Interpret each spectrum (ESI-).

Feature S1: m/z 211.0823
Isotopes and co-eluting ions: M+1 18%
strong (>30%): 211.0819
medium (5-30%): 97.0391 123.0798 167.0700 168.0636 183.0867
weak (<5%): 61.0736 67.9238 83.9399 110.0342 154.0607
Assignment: C8H11N4O3-; most likely C8H12N4O3 as [M-H]-. No structure assigned. Estimated probability 0.97. RT = 115 s Collision energy 30.
Fragment ions: 97.0391 C4H5N2O- | 110.0342 C4H4N3O- | 123.0798 C6H9N3-• | 154.0607 C6H8N3O2- (C2H3NO lost) | 168.0636 C6H8N4O2-• | 183.0867 C7H11N4O2- (CO lost) | 211.0819 C8H11N4O3- precursor
Possible structures for C8H12N4O3 [M-H]- (probability): CN(C=O)c1c(N)n(C)c(=O)n(C)c1=O (0.30) | 8-hydroxy-1,3,7-trimethyl-8,9-dihydropurine-2,6-dione, CN1c2c(n(C)c(=O)n(C)c2=O)NC1O (0.04) | none of these (0.66)

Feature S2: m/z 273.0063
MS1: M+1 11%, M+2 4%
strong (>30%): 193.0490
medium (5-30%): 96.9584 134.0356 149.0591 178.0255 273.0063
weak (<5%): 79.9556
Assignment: C10H9O7S-; most likely C10H10O7S as [M-H]-. No structure assigned. Class: Cinnamic acids and derivatives. Estimated probability 1.00. RT = 115 s Collision energy 30.
Fragment ions: 96.9584 HO4S- | 149.0591 C9H9O2- | 178.0255 C9H6O4-• | 193.0490 C10H9O4- (SO3 lost) | 273.0063 C10H9O7S- precursor
Possible structures for C10H10O7S [M-H]- (probability): ferulic acid 4-sulfate, COc1cc(C=CC(=O)O)ccc1OS(=O)(=O)O (0.48) | Isoferulic acid 3-sulfate, COc1ccc(C=CC(=O)O)cc1OS(=O)(=O)O (0.09) | none of these (0.43)

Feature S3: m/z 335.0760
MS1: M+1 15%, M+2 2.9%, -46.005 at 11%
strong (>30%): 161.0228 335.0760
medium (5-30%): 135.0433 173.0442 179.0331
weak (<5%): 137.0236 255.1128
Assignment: Tentative: Dattelic acid (C16H16O8, [M-H]-), O=C(C=Cc1ccc(O)c(O)c1)OC1CC(C(=O)O)=CC(O)C1O, or a close isomer. (Phenylpropanoids and polyketides / Cinnamic acids and derivatives). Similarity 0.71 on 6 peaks. RT = 116 s Collision energy 30.
Fragment ions: 135.0433 C8H7O2- | 137.0236 C7H5O3- | 161.0228 C9H5O3- | 173.0442 C7H9O5- | 179.0331 C9H7O4- | 335.0760 C16H15O8- precursor

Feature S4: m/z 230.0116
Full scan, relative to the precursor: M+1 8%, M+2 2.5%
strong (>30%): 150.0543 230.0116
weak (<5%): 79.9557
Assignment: Best structure, with high confidence: Paracetamol sulfate, CC(=O)Nc1ccc(OS(=O)(=O)O)cc1 (C8H9NO5S, [M-H]-). Estimated probability 0.96. RT = 116 s Collision energy 30.
Fragment ions: 150.0543 C8H8NO2- (SO3 lost) | 230.0116 C8H8NO5S- precursor
Possible structures for C8H9NO5S [M-H]- (probability): Paracetamol sulfate, CC(=O)Nc1ccc(OS(=O)(=O)O)cc1 (0.96) | none of these (0.04)

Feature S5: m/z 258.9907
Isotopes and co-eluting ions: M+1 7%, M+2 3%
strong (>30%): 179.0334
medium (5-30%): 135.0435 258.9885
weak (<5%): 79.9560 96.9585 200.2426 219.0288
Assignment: C9H7O7S-; most likely C9H8O7S as [M-H]-. No structure assigned. Estimated probability 1.00. RT = 117 s Collision energy 30.
Fragment ions: 135.0435 C8H7O2- | 179.0334 C9H7O4- (SO3 lost) | 258.9885 C9H7O7S- precursor

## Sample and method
Sample origin: Homo sapiens
Instrument: Thermo Q Exactive Plus Orbitrap
Study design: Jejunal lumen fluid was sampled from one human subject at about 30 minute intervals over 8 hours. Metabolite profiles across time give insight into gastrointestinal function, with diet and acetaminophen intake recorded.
Time: time point 15
Material: jejunum lumen supernatant
Method: HILIC, negative mode
Sample metadata: factor: Time point 15
Study: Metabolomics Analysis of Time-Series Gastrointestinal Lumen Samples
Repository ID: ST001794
